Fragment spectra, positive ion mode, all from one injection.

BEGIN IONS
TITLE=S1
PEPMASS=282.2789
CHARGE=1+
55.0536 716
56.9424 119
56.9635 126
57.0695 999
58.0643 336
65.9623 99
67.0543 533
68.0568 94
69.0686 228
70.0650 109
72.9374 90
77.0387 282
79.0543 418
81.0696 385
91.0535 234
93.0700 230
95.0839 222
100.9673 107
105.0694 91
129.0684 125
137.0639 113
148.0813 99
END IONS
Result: Composition C18H36NO+; not identified further. (p = 0.99). Retention 492 s.
Peak formulas, by exact mass: 105.0694 C8H9+ (C10H27NO lost); 93.0700 C7H9+ (C11H27NO lost); 91.0535 C7H7+ (C11H29NO lost); 81.0696 C6H9+; 79.0543 C6H7+; 77.0387 C6H5+; 70.0650 C4H8N+; 67.0543 C5H7+; 58.0643 C3H8N+; 57.0695 C4H9+; 55.0536 C4H7+

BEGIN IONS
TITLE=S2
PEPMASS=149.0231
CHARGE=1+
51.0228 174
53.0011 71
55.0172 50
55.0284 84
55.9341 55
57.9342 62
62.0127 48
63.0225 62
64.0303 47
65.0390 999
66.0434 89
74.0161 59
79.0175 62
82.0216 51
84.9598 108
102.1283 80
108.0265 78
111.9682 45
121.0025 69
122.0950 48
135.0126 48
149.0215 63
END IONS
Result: Composition C8H5O3+; not identified further. (p = 0.94). Retention 497 s.
Peak formulas, by exact mass: 149.0215 C8H5O3+ precursor; 79.0175 C5H3O+ (C3H2O2 lost); 65.0390 C5H5+ (C3O3 lost); 63.0225 C5H3+ (C3H2O3 lost); 51.0228 C4H3+ (C4H2O3 lost)

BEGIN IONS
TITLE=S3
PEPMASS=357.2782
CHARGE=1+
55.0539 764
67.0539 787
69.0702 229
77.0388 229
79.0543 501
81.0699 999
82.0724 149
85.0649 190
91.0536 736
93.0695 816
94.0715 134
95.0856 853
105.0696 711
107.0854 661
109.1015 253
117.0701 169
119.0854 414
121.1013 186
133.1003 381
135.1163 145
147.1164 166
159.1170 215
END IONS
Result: Tentative composition C24H37O2+. (p = 0.56). Retention 509 s.
Peak formulas, by exact mass: 159.1170 C12H15+ (C12H22O2 lost); 147.1164 C11H15+; 135.1163 C10H15+; 133.1003 C10H13+; 121.1013 C9H13+; 119.0854 C9H11+; 117.0701 C9H9+; 109.1015 C8H13+; 107.0854 C8H11+; 105.0696 C8H9+; 95.0856 C7H11+; 93.0695 C7H9+; 91.0536 C7H7+; 85.0649 C5H9O+; 81.0699 C6H9+; 79.0543 C6H7+; 77.0388 C6H5+; 69.0702 C5H9+; 67.0539 C5H7+; 55.0539 C4H7+

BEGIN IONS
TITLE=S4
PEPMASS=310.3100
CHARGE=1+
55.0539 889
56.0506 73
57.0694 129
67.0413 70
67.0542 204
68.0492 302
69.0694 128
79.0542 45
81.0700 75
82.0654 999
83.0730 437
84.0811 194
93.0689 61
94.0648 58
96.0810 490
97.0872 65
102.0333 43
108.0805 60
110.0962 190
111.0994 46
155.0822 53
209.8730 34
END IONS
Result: Likely formula C20H39NO ([M+H]+, ion C20H40NO+). (p = 0.91). Retention 515 s.
Peak formulas, by exact mass: 110.0962 C7H12N+; 108.0805 C7H10N+; 96.0810 C6H10N+; 94.0648 C6H8N+; 93.0689 C7H9+; 84.0811 C5H10N+; 82.0654 C5H8N+; 81.0700 C6H9+; 79.0542 C6H7+; 69.0694 C5H9+; 68.0492 C4H6N+; 67.0542 C5H7+; 57.0694 C4H9+; 55.0539 C4H7+

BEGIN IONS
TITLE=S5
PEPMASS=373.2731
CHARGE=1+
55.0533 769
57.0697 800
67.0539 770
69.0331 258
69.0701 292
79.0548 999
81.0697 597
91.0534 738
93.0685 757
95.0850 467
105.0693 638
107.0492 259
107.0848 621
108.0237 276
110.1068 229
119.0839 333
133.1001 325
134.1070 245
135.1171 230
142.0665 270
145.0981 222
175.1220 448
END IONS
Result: Composition C24H37O3+; not identified further. (p = 0.91). Retention 547 s.
Candidates for C24H36O3 [M+H]+, with the chance of each: CCC(C)C(=O)OC1CCC2(C)C3=C(CCC2C1)C1CCC(=O)C1(C)CC3, p=7%; CC12CCC3C(CCC4CC(OC5CCCCO5)CCC43C)C1C=CC2=O, p=6%; CCC12CCC3C4CCC(=O)C=C4CCC3C1CCC2OC(=O)CC(C)C, p=5%; something else, p=82%
Peak formulas, by exact mass: 135.1171 C10H15+; 133.1001 C10H13+; 107.0848 C8H11+; 107.0492 C7H7O+; 105.0693 C8H9+; 95.0850 C7H11+; 91.0534 C7H7+; 81.0697 C6H9+; 79.0548 C6H7+; 69.0701 C5H9+; 69.0331 C4H5O+; 67.0539 C5H7+; 57.0697 C4H9+; 55.0533 C4H7+

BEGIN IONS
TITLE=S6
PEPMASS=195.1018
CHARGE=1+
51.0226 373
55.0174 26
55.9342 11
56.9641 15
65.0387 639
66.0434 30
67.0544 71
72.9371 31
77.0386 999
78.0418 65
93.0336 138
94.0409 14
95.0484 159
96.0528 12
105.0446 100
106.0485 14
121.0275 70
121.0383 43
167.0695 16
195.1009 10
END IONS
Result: Composition C11H15O3+; not identified further. (p = 1.00). Retention 574 s.
Peak formulas, by exact mass: 195.1009 C11H15O3+ precursor; 121.0275 C7H5O2+ (C4H10O lost); 95.0484 C6H7O+ (C5H8O2 lost); 93.0336 C6H5O+ (C5H10O2 lost); 77.0386 C6H5+ (C5H10O3 lost); 67.0544 C5H7+ (C6H8O3 lost); 65.0387 C5H5+ (C6H10O3 lost); 51.0226 C4H3+ (C7H12O3 lost)

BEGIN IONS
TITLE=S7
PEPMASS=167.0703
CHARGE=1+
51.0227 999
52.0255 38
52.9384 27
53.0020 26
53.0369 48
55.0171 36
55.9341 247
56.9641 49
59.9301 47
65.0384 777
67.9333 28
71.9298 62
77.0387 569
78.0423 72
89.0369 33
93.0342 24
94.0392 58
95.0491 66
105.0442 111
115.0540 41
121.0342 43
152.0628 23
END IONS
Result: Likely formula C9H10O3 ([M+H]+, ion C9H11O3+). (p = 0.97). Retention 575 s.
Peak formulas, by exact mass: 95.0491 C6H7O+ (C3H4O2 lost); 77.0387 C6H5+ (C3H6O3 lost); 65.0384 C5H5+ (C4H6O3 lost); 51.0227 C4H3+ (C5H8O3 lost)

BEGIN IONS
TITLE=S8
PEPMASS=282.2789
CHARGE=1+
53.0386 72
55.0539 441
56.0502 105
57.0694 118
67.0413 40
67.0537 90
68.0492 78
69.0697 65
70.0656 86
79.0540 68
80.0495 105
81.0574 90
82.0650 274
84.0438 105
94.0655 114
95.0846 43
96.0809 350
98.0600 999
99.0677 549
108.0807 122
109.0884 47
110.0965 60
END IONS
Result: Likely formula C18H35NO ([M+H]+, ion C18H36NO+). (p = 0.93). Retention 593 s.
Peak formulas, by exact mass: 110.0965 C7H12N+ (C11H24O lost); 108.0807 C7H10N+ (C11H26O lost); 98.0600 C5H8NO+ (C13H28 lost); 96.0809 C6H10N+ (C12H26O lost); 95.0846 C7H11+ (C11H25NO lost); 94.0655 C6H8N+ (C12H28O lost); 84.0438 C4H6NO+ (C14H30 lost); 82.0650 C5H8N+; 80.0495 C5H6N+; 79.0540 C6H7+; 70.0656 C4H8N+; 69.0697 C5H9+; 68.0492 C4H6N+; 67.0537 C5H7+; 57.0694 C4H9+; 56.0502 C3H6N+; 55.0539 C4H7+; 53.0386 C4H5+

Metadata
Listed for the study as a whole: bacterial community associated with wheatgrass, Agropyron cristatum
Mass spectrometer: Agilent iFunnel 6550 Q-ToF LC/MS System
Study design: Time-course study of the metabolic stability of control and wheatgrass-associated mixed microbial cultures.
Material: mixed microbial culture
Dataset: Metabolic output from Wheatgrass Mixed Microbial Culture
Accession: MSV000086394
